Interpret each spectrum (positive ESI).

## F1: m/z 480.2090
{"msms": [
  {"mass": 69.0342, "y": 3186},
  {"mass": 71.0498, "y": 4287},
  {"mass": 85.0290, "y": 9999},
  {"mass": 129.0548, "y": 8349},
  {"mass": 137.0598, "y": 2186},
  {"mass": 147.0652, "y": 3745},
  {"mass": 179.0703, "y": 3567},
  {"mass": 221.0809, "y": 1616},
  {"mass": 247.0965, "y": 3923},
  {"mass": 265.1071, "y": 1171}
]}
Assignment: Likely formula C20H30O12 ([M+NH4]+, ion C20H34NO12+). Likely class: Organooxygen compounds. Retention time: 1.9 min.
Chance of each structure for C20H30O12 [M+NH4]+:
COc1ccc(OC2OC(COC3OC(C)C(O)C(O)C3O)C(O)C(O)C2O)cc1OC, p=11%
COc1ccc(OC2OC(CO)C(O)C(O)C2OC2OC(C)C(O)C(O)C2O)cc1OC (in silico), p=7%
COc1ccc(OC2OC(COC3OC(C)C(O)C(O)C3O)C(O)C(O)C2O)c(OC)c1 (in silico), p=3%
none of these, p=79%
Peaks:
247.0965: C14H15O4+
221.0809: C12H13O4+
179.0703: C10H11O3+
147.0652: C6H11O4+
137.0598: C8H9O2+
129.0548: C6H9O3+
85.0290: C4H5O2+
71.0498: C4H7O+
69.0342: C4H5O+

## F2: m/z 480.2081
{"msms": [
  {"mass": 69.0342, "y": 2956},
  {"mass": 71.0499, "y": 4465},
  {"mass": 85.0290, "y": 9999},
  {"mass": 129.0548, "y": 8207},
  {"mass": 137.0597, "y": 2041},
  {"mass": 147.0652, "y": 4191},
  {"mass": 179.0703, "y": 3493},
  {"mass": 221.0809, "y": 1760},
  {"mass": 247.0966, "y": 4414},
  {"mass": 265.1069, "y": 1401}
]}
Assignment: Likely formula C20H30O12 ([M+NH4]+, ion C20H34NO12+). Likely class: Organooxygen compounds. Retention time: 3.2 min.
Chance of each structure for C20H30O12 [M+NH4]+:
COc1ccc(OC2OC(COC3OC(C)C(O)C(O)C3O)C(O)C(O)C2O)cc1OC, p=11%
COc1ccc(OC2OC(CO)C(O)C(O)C2OC2OC(C)C(O)C(O)C2O)cc1OC (in silico), p=7%
COc1ccc(OC2OC(COC3OC(C)C(O)C(O)C3O)C(O)C(O)C2O)c(OC)c1 (in silico), p=3%
none of these, p=79%
Peaks:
247.0966: C14H15O4+
221.0809: C12H13O4+
179.0703: C10H11O3+
147.0652: C6H11O4+
137.0597: C8H9O2+
129.0548: C6H9O3+
85.0290: C4H5O2+
71.0499: C4H7O+
69.0342: C4H5O+

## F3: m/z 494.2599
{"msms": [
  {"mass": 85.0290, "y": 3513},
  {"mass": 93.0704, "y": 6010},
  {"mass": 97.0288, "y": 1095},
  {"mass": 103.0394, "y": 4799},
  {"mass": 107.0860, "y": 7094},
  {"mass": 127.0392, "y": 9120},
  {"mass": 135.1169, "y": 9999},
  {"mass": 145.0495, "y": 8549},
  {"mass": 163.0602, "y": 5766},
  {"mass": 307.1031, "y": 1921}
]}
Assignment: Likely formula C22H36O11 ([M+NH4]+, ion C22H40NO11+). Retention time: 4.7 min.
Peaks:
307.1031: C12H19O9+
163.0602: C6H11O5+
145.0495: C6H9O4+
135.1169: C10H15+
127.0392: C6H7O3+
107.0860: C8H11+
103.0394: C4H7O3+
97.0288: C5H5O2+
93.0704: C7H9+
85.0290: C4H5O2+

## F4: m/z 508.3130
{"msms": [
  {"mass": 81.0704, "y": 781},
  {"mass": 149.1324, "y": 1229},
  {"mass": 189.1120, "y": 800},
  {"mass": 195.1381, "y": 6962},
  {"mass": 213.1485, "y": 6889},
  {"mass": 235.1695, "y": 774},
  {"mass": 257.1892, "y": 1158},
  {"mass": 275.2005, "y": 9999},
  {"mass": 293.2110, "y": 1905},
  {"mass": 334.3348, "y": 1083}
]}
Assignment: Likely formula C24H42O10 ([M+NH4]+, ion C24H46NO10+). Retention time: 5.4 min.
Peaks:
275.2005: C18H27O2+
257.1892: C18H25O+
235.1695: C15H23O2+
213.1485: C12H21O3+
195.1381: C12H19O2+
189.1120: C9H17O4+
149.1324: C11H17+
81.0704: C6H9+

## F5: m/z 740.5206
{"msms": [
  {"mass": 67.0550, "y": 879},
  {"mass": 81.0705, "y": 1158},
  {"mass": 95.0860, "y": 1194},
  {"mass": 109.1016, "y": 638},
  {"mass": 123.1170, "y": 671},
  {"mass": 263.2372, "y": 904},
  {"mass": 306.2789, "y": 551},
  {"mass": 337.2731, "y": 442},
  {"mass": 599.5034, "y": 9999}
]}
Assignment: PE 36:4, C41H74NO8P, [M+H]+; phosphatidylethanolamine by its class-specific fragments. Retention time: 7.5 min.
Peaks:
599.5034: C39H67O4+
337.2731: C21H37O3+
306.2789: C20H36NO+
263.2372: C18H31O+
123.1170: C9H15+
109.1016: C8H13+
95.0860: C7H11+
81.0705: C6H9+
67.0550: C5H7+

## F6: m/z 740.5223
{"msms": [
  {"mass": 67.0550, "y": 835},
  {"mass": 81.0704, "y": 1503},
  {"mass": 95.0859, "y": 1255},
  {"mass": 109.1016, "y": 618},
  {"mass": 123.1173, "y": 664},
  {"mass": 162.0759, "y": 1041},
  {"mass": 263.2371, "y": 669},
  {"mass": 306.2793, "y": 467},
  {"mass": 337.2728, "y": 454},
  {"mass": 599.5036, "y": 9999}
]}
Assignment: Level 3: PE 36:4 | C41H74NO8P | [M+H]+. Sum composition; the individual chains are not resolved. Retention time: 8.5 min.
Peaks:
599.5036: C39H67O4+
337.2728: C21H37O3+
306.2793: C20H36NO+
263.2371: C18H31O+
162.0759: C6H12NO4+
123.1173: C9H15+
109.1016: C8H13+
95.0859: C7H11+
81.0704: C6H9+
67.0550: C5H7+

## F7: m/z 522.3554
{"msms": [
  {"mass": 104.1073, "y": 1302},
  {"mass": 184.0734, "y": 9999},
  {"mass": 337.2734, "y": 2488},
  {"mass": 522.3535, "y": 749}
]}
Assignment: lysophosphatidylcholine; LPC 18:1; C26H52NO7P; [M+H]+. Retention time: 7.3 min.
Peaks:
522.3535: C26H53NO7P+ (precursor)
337.2734: C21H37O3+
184.0734: C5H15NO4P+
104.1073: C5H14NO+

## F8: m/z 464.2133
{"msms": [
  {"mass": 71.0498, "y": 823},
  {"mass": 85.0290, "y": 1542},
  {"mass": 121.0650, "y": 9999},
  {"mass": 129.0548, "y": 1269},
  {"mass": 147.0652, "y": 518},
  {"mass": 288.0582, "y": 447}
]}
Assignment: Likely formula C20H30O11 ([M+NH4]+, ion C20H34NO11+). Retention time: 4.2 min.
Chance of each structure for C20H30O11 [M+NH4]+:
COc1ccccc1COC1OC(COC2OC(C)C(O)C(O)C2O)C(O)C(O)C1O (in silico), p=7%
CC1OC(OCC2OC(Oc3ccc(CCO)cc3)C(O)C(O)C2O)C(O)C(O)C1O, p=6%
none of these, p=87%
Peaks:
147.0652: C6H11O4+
129.0548: C6H9O3+
121.0650: C8H9O+
85.0290: C4H5O2+
71.0498: C4H7O+

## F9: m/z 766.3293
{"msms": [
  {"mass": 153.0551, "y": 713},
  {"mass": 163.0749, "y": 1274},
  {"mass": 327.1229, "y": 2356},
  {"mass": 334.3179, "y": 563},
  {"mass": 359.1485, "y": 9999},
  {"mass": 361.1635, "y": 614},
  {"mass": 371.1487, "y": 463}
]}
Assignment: Likely formula C37H48O16 ([M+NH4]+, ion C37H52NO16+). Likely class: 2-arylbenzofuran flavonoids. Retention time: 4.9 min.
Peaks:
371.1487: C21H23O6+
361.1635: C20H25O6+
359.1485: C20H23O6+
327.1229: C19H19O5+
163.0749: C10H11O2+
153.0551: C8H9O3+

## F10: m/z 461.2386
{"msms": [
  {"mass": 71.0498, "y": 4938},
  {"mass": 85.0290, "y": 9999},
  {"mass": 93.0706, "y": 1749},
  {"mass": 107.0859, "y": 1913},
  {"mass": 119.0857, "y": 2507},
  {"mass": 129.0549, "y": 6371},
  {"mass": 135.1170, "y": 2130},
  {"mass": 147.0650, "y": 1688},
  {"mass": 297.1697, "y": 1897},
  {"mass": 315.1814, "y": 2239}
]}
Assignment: Likely formula C22H36O10 ([M+H]+, ion C22H37O10+). Retention time: 4.2 min.
Chance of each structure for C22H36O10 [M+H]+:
CC1OC(OCC2OC(OCC3=CCC4CC3C4(C)C)C(O)C(O)C2O)C(O)C(O)C1O (in silico), p=18%
C=C1C(OC2OC(COC3OC(C)C(O)C(O)C3O)C(O)C(O)C2O)CC2CC1C2(C)C, p=14%
none of these, p=68%
Peaks:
315.1814: C16H27O6+
297.1697: C16H25O5+
147.0650: C6H11O4+
135.1170: C10H15+
129.0549: C6H9O3+
119.0857: C9H11+
107.0859: C8H11+
93.0706: C7H9+
85.0290: C4H5O2+
71.0498: C4H7O+

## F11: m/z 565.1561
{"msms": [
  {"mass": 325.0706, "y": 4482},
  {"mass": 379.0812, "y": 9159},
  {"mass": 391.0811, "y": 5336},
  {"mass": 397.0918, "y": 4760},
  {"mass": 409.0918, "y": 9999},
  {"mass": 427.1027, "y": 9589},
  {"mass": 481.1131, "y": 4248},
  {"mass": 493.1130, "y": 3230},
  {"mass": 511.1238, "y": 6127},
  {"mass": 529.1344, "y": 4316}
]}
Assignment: [M+H]+, C26H28O14, O=c1cc(-c2ccc(O)cc2)oc2c(C3OC(CO)C(O)C(O)C3O)c(O)c(C3OCC(O)C(O)C3O)c(O)c12, Isoschaftoside [level 2] The spectrum does not separate it from Schaftoside (O=c1cc(-c2ccc(O)cc2)oc2c(C3OCC(O)C(O)C3O)c(O)c(C3OC(CO)C(O)C(O)C3O)c(O)c12). Retention time: 4.1 min.
Peaks:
529.1344: C26H25O12+
511.1238: C26H23O11+
493.1130: C26H21O10+
481.1131: C25H21O10+
427.1027: C22H19O9+
397.0918: C21H17O8+
325.0706: C18H13O6+

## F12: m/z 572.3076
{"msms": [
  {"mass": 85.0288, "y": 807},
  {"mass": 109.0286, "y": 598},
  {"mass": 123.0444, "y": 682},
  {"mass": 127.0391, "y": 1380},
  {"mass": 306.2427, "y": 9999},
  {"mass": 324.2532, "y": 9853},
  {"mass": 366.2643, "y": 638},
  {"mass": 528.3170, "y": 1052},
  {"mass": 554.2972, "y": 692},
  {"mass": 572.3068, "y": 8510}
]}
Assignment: Likely formula C28H45NO11 ([M+H]+, ion C28H46NO11+). Retention time: 4.9 min.
Peaks:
572.3068: C28H46NO11+ (precursor)
554.2972: C28H44NO10+
528.3170: C27H46NO9+
366.2643: C21H36NO4+
324.2532: C19H34NO3+
306.2427: C19H32NO2+
127.0391: C6H7O3+
123.0444: C7H7O2+
109.0286: C6H5O2+
85.0288: C4H5O2+

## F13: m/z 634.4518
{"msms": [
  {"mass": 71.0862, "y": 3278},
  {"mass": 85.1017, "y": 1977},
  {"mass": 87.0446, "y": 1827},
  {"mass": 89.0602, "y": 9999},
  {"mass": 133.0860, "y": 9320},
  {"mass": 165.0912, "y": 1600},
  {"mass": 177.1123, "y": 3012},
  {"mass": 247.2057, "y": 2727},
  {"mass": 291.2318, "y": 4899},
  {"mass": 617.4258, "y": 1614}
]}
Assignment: Nonoxynol-9, C33H60O10, [M+NH4]+, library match (level 2). SMILES CCCCCCCCCc1ccc(OCCOCCOCCOCCOCCOCCOCCOCCOCCO)cc1. Retention time: 8.4 min.
Peaks:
617.4258: C33H61O10+
291.2318: C19H31O2+ (*CCOCCOc1ccc(CCCCCCCCC)cc1)
247.2057: C17H27O+ (*CCOc1ccc(CCCCCCCCC)cc1)
177.1123: C8H17O4+ (*CCOCCOCCOCCO)
165.0912: C10H13O2+
133.0860: C6H13O3+ (*CCOCCOCCO)
89.0602: C4H9O2+ (*CCOCCO)
87.0446: C4H7O2+
85.1017: C6H13+ (*CCCCCC)
71.0862: C5H11+ (*CCCCC)

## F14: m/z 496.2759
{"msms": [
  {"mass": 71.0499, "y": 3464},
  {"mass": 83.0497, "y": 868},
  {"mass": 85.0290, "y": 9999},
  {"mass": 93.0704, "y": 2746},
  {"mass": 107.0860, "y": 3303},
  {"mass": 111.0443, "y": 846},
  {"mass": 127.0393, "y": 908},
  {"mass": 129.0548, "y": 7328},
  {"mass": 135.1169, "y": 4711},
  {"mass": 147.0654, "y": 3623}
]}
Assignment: Likely formula C22H38O11 ([M+NH4]+, ion C22H42NO11+). Retention time: 4.2 min.
Peaks:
147.0654: C6H11O4+
135.1169: C10H15+
129.0548: C6H9O3+
127.0393: C6H7O3+
111.0443: C6H7O2+
107.0860: C8H11+
93.0704: C7H9+
85.0290: C4H5O2+
83.0497: C5H7O+
71.0499: C4H7O+

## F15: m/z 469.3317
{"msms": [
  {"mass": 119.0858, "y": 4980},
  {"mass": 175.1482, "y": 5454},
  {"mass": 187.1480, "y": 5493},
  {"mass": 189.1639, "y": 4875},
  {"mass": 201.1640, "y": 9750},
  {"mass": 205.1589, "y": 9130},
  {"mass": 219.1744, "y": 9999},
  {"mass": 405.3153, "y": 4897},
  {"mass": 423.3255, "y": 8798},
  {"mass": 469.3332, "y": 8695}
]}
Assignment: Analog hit: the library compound | C=C(C)C1CCC2(C(=O)O)CCC3(C)C(CCC4C5(C)CCC(=O)C(C)(C)C5C(O)CC43C)C12 | [M+H]+ | delta -2.0157 | -H2. So [M+H]+ of C30H44O4. Likely change: two fewer hydrogens (one more ring or double bond). Treat the relationship as a lead only. Retention time: 5.0 min.
Peaks:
469.3332: C30H45O4+ (precursor)
405.3153: C29H41O+
219.1744: C15H23O+
205.1589: C14H21O+
201.1640: C15H21+
189.1639: C14H21+
187.1480: C14H19+
175.1482: C13H19+
119.0858: C9H11+

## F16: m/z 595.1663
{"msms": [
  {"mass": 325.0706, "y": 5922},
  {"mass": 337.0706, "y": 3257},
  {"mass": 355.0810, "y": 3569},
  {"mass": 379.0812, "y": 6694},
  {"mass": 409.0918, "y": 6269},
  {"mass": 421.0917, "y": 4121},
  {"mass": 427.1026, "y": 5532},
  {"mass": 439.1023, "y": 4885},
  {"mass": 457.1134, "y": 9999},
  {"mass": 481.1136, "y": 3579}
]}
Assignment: Neutral formula C27H30O15 ([M+H]+); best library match Vicenin 2, SMILES O=c1cc(-c2ccc(O)cc2)oc2c(C3OC(CO)C(O)C(O)C3O)c(O)c(C3OC(CO)C(O)C(O)C3O)c(O)c12. Belongs to Phenylpropanoids and polyketides / Flavonoids. Retention time: 3.9 min.
Peaks:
481.1136: C25H21O10+
457.1134: C23H21O10+
427.1026: C22H19O9+
355.0810: C19H15O7+
337.0706: C19H13O6+
325.0706: C18H13O6+

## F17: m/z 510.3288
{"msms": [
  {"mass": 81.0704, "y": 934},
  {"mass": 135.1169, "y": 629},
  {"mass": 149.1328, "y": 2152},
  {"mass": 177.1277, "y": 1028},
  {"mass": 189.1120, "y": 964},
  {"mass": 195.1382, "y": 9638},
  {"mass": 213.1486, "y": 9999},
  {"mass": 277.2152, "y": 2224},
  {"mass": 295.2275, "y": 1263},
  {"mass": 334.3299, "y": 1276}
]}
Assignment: Likely formula C24H44O10 ([M+NH4]+, ion C24H48NO10+). Likely class: Fatty Acyls. Retention time: 5.6 min.
Peaks:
277.2152: C18H29O2+
213.1486: C12H21O3+
195.1382: C12H19O2+
189.1120: C9H17O4+
177.1277: C12H17O+
149.1328: C11H17+
135.1169: C10H15+
81.0704: C6H9+

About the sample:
Source: Althaea officinalis
Mass spectrometer: Orbitrap Fusion
Material: stem
Setting: botanical garden, adult live plants
Title: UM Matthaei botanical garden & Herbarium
Keywords: Plant peptides
